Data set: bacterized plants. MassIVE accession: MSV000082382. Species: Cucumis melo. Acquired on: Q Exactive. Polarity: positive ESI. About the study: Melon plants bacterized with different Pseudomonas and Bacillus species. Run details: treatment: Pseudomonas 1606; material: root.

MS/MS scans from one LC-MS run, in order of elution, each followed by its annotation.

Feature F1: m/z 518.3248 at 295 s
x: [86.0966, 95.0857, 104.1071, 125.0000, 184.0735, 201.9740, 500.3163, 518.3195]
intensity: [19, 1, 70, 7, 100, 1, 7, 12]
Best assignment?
LPC 18:3, C26H48NO7P, [M+H]+; lysophosphatidylcholine by its class-specific fragments.
Fragment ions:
  86.0966: C5H12N+
  104.1071: C5H14NO+
  125.0000: C2H6O4P+
  184.0735: C5H15NO4P+
  500.3163: C26H47NO6P+ loss of H2O
  518.3195: C26H49NO7P+ (precursor)

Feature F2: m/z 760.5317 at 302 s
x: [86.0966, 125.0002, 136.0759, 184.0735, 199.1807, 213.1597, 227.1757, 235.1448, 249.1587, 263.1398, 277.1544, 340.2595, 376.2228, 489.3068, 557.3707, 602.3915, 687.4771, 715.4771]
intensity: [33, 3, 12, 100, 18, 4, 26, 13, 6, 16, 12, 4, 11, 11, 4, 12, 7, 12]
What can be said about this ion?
Lipid: PC O-36:8 (C44H74NO7P, [M+H]+). Sum composition; the individual chains are not resolved.
Fragment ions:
  86.0966: C5H12N+
  136.0759: C8H10NO+
  184.0735: C5H15NO4P+
  263.1398: C12H24O4P+
  687.4771: C41H68O6P+ loss of C3H7NO

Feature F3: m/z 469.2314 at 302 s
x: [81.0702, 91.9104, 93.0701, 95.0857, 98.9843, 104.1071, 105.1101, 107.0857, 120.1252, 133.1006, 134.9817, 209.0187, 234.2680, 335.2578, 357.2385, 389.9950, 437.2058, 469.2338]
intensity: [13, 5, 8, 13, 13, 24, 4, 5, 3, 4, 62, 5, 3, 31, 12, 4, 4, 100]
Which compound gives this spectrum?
Likely formula C22H39O7P ([M+Na]+, ion C22H39NaO7P+). Likely class: Glycerophospholipids. Estimated probability 0.96.
Fragment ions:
  81.0702: C6H9+
  93.0701: C7H9+
  95.0857: C7H11+
  107.0857: C8H11+
  133.1006: C10H13+
  134.9817: CH5NaO4P+
  209.0187: C4H11NaO6P+
  335.2578: C21H35O3+
  437.2058: C21H35NaO6P+ loss of CH4O
  469.2338: C22H39NaO7P+ (precursor)
Ranked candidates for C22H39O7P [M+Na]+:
  CCC=CCC=CCC=CCCCCCCCC(=O)OCC(O)COP(=O)(O)OC (in silico): 0.16
  CCC=CCC=CCC=CCCCCCCCC(=O)OC(CO)COP(=O)(O)OC (in silico): 0.03
  none of these: 0.81

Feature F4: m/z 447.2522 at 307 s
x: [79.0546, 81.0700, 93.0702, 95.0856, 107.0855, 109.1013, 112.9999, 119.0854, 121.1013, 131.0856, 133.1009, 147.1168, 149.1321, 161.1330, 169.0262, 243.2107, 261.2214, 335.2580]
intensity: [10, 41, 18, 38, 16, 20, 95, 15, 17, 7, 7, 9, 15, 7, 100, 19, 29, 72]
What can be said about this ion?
Likely formula C22H39O7P ([M+H]+, ion C22H40O7P+). Likely class: Glycerophospholipids. Estimated probability 0.97.
Fragment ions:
  79.0546: C6H7+
  81.0700: C6H9+
  93.0702: C7H9+
  95.0856: C7H11+
  107.0855: C8H11+
  109.1013: C8H13+
  112.9999: CH6O4P+
  119.0854: C9H11+
  121.1013: C9H13+
  131.0856: C10H11+
  133.1009: C10H13+
  147.1168: C11H15+
  149.1321: C11H17+
  161.1330: C12H17+
  169.0262: C4H10O5P+
  243.2107: C18H27+
  261.2214: C18H29O+
  335.2580: C21H35O3+
Ranked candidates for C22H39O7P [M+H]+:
  CCC=CCC=CCC=CCCCCCCCC(=O)OCC(O)COP(=O)(O)OC (in silico): 0.11
  CCC=CCC=CCC=CCCCCCCCC(=O)OC(CO)COP(=O)(O)OC (in silico): 0.04
  none of these: 0.85

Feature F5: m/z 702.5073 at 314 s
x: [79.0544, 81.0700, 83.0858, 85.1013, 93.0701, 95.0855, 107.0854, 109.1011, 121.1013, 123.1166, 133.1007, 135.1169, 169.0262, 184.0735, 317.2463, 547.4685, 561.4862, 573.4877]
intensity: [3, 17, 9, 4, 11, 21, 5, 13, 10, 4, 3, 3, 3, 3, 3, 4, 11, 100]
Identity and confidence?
Composition C38H73NO8P+; not identified further. Likely class: Glycerophospholipids. Estimated probability 0.99.
Fragment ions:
  81.0700: C6H9+
  83.0858: C6H11+
  93.0701: C7H9+
  95.0855: C7H11+
  107.0854: C8H11+
  109.1011: C8H13+
  121.1013: C9H13+
  123.1166: C9H15+
  561.4862: C36H65O4+
  573.4877: C37H65O4+

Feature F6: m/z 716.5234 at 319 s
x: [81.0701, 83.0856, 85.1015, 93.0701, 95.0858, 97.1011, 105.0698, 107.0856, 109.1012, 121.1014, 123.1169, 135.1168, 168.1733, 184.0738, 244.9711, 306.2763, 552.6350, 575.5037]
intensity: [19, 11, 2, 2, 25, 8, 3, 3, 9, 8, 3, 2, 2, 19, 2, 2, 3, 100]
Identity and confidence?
Composition C39H75NO8P+; not identified further. Likely class: Glycerophospholipids. Estimated probability 1.00.
Fragment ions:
  81.0701: C6H9+
  83.0856: C6H11+
  95.0858: C7H11+
  97.1011: C7H13+
  109.1012: C8H13+
  121.1014: C9H13+
  184.0738: C5H15NO4P+
  575.5037: C37H67O4+

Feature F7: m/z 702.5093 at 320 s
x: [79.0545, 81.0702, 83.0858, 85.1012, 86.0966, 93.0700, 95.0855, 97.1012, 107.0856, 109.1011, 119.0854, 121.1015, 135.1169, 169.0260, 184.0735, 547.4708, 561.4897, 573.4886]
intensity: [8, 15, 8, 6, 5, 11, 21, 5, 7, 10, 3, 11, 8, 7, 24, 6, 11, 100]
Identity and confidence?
Composition C38H73NO8P+; not identified further. Likely class: Glycerophospholipids. Estimated probability 0.99.
Fragment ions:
  79.0545: C6H7+
  81.0702: C6H9+
  83.0858: C6H11+
  85.1012: C6H13+
  93.0700: C7H9+
  95.0855: C7H11+
  97.1012: C7H13+
  107.0856: C8H11+
  109.1011: C8H13+
  121.1015: C9H13+
  135.1169: C10H15+
  169.0260: C4H10O5P+
  184.0735: C5H15NO4P+
  547.4708: C35H63O4+
  561.4897: C36H65O4+
  573.4886: C37H65O4+

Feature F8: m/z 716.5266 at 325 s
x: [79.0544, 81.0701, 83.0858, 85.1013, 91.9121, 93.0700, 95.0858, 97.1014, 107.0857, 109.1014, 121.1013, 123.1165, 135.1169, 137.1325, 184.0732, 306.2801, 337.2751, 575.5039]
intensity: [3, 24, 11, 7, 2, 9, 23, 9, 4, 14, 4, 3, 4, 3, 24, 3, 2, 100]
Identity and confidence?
Composition C39H75NO8P+; not identified further. Likely class: Glycerophospholipids. Estimated probability 1.00.
Fragment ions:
  81.0701: C6H9+
  83.0858: C6H11+
  85.1013: C6H13+
  93.0700: C7H9+
  95.0858: C7H11+
  97.1014: C7H13+
  109.1014: C8H13+
  121.1013: C9H13+
  184.0732: C5H15NO4P+
  575.5039: C37H67O4+
